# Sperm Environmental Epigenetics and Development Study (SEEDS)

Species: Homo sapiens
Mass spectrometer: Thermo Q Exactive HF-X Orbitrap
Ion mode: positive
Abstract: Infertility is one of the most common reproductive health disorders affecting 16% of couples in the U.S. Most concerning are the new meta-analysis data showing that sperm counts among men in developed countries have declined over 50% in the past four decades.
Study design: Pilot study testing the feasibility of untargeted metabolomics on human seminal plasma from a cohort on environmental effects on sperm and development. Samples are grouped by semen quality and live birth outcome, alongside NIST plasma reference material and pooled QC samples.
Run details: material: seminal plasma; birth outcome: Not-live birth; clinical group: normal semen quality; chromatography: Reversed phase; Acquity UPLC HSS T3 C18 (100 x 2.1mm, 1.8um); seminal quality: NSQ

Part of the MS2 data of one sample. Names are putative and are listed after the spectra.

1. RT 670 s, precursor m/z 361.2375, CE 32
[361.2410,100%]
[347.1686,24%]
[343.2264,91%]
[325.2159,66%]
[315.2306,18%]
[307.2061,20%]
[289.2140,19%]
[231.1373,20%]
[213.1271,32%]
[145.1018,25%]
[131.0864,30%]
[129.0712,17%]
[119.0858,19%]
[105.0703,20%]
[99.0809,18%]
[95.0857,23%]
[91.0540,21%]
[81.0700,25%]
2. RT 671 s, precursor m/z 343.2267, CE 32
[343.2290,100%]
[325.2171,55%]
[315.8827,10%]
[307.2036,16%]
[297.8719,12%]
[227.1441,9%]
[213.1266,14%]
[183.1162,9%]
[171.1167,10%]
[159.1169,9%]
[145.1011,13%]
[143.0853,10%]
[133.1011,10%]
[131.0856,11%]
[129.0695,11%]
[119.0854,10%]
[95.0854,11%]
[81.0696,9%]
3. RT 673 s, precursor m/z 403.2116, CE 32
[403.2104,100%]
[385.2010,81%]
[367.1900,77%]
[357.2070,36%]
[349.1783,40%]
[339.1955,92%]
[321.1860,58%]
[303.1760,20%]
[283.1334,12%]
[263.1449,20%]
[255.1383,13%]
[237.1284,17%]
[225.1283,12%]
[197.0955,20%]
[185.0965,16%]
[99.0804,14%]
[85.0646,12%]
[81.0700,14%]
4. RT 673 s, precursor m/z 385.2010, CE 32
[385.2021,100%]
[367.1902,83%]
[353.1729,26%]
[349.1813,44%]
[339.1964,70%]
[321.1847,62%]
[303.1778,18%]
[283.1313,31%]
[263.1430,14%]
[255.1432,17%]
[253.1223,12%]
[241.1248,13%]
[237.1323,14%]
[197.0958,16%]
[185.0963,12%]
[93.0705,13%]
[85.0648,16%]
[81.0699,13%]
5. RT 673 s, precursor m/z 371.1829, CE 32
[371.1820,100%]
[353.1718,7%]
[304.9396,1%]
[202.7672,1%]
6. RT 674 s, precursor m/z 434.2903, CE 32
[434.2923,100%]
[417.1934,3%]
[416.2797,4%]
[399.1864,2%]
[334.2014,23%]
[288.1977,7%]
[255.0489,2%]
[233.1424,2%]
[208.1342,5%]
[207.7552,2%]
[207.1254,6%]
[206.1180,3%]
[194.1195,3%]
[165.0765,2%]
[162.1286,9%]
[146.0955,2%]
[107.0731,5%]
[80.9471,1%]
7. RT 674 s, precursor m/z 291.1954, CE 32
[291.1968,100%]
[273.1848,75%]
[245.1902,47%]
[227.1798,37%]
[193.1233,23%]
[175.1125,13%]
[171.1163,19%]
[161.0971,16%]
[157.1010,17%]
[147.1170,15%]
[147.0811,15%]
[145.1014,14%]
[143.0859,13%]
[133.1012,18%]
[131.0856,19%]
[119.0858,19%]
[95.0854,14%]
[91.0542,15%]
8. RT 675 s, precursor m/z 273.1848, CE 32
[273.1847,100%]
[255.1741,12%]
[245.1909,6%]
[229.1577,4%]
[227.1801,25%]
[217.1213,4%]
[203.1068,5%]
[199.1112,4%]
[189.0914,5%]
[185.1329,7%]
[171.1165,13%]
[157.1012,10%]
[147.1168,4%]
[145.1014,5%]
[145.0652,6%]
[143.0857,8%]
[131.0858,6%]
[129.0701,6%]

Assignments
1 (361.2375): Level 3: related to the [M+H-H2O]+ ion of Prostaglandin A1, CCCCCC(O)C=CC1C=CC(=O)C1CCCCCCC(=O)O, with +C2H2O (+42.0106 Da). 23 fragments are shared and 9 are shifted. That gives C22H33O4+. The link is tentative.
Fragment ions: 81.0700 C6H9+ | 91.0540 C7H7+ | 95.0857 C7H11+ | 99.0809 C6H11O+ | 105.0703 C8H9+ | 119.0858 C9H11+ | 131.0864 C10H11+ | 145.1018 C11H13+ | 213.1271 C15H17O+ | 231.1373 C15H19O2+ | 325.2159 C22H29O2+ (loss of 2 H2O) | 343.2264 C22H31O3+ (loss of H2O) | 361.2410 C22H33O4+ (precursor)
2 (343.2267): Ion formula C22H31O3+; adduct and structure open. (p = 1.00).
Fragment ions: 81.0696 C6H9+ | 95.0854 C7H11+ | 119.0854 C9H11+ | 129.0695 C10H9+ | 131.0856 C10H11+ | 133.1011 C10H13+ | 143.0853 C11H11+ | 145.1011 C11H13+ | 159.1169 C12H15+ | 171.1167 C13H15+ | 183.1162 C14H15+ | 213.1266 C15H17O+ | 227.1441 C16H19O+ | 325.2171 C22H29O2+ (loss of H2O) | 343.2290 C22H31O3+ (precursor)
3 (403.2116): Ion formula C23H31O6+; adduct and structure open.
Fragment ions: 81.0700 C6H9+ | 85.0646 C5H9O+ | 99.0804 C6H11O+ | 185.0965 C13H13O+ | 197.0955 C14H13O+ | 225.1283 C16H17O+ | 237.1284 C17H17O+ | 255.1383 C17H19O2+ | 283.1334 C18H19O3+ | 321.1860 C22H25O2+ (loss of CH6O4) | 339.1955 C22H27O3+ (loss of CH2O2 + H2O) | 357.2070 C22H29O4+ (loss of CH2O2) | 367.1900 C23H27O4+ (loss of 2 H2O) | 385.2010 C23H29O5+ (loss of H2O) | 403.2104 C23H31O6+ (precursor)
4 (385.2010): Ion formula C23H29O5+; adduct and structure open.
Fragment ions: 81.0699 C6H9+ | 85.0648 C5H9O+ | 93.0705 C7H9+ | 185.0963 C13H13O+ | 197.0958 C14H13O+ | 253.1223 C17H17O2+ | 263.1430 C19H19O+ | 321.1847 C22H25O2+ (loss of CH2O2 + H2O) | 339.1964 C22H27O3+ (loss of CH2O2) | 349.1813 C23H25O3+ (loss of 2 H2O) | 367.1902 C23H27O4+ (loss of H2O) | 385.2021 C23H29O5+ (precursor)
5 (371.1829): Ion formula C20H28NaO5+; adduct and structure open.
Fragment ions: 353.1718 C20H26NaO4+ (loss of H2O) | 371.1820 C20H28NaO5+ (precursor)
6 (434.2903): Ion formula C25H40NO5+; adduct and structure open.
Fragment ions: 107.0731 C7H9N+• | 162.1286 C11H16N+ | 165.0765 C6H13O5+ | 206.1180 C12H16NO2+ | 207.1254 C12H17NO2+• | 208.1342 C12H18NO2+ | 334.2014 C19H28NO4+ | 416.2797 C25H38NO4+ (loss of H2O) | 434.2923 C25H40NO5+ (precursor)
7 (291.1954): Level 3: related to the [M+H]+ ion of parthenolide, C=C1C(=O)OC2C1CCC(C)=CCCC1(C)OC21, with +C3H6 (+42.0470 Da). 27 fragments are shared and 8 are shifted. Formula C18H26O3, [M+H]+. The link is tentative.
Fragment ions: 91.0542 C7H7+ | 95.0854 C7H11+ | 119.0858 C9H11+ | 131.0856 C10H11+ | 133.1012 C10H13+ | 143.0859 C11H11+ | 145.1014 C11H13+ | 147.0811 C10H11O+ | 147.1170 C11H15+ | 157.1010 C12H13+ | 161.0971 C11H13O+ | 171.1163 C13H15+ | 175.1125 C12H15O+ | 193.1233 C12H17O2+ (loss of C6H10O) | 227.1798 C17H23+ (loss of CH2O2 + H2O) | 245.1902 C17H25O+ (loss of CH2O2) | 273.1848 C18H25O2+ (loss of H2O) | 291.1968 C18H27O3+ (precursor)
8 (273.1848): Ion formula C18H25O2+; adduct and structure open. (p = 1.00).
Fragment ions: 129.0701 C10H9+ | 131.0858 C10H11+ | 143.0857 C11H11+ | 145.0652 C10H9O+ | 145.1014 C11H13+ | 147.1168 C11H15+ | 157.1012 C12H13+ | 171.1165 C13H15+ | 185.1329 C14H17+ (loss of C4H8O2) | 189.0914 C12H13O2+ (loss of C6H12) | 199.1112 C14H15O+ (loss of C4H10O) | 203.1068 C13H15O2+ (loss of C5H10) | 227.1801 C17H23+ (loss of CH2O2) | 245.1909 C17H25O+ (loss of CO) | 255.1741 C18H23O+ (loss of H2O) | 273.1847 C18H25O2+ (precursor)
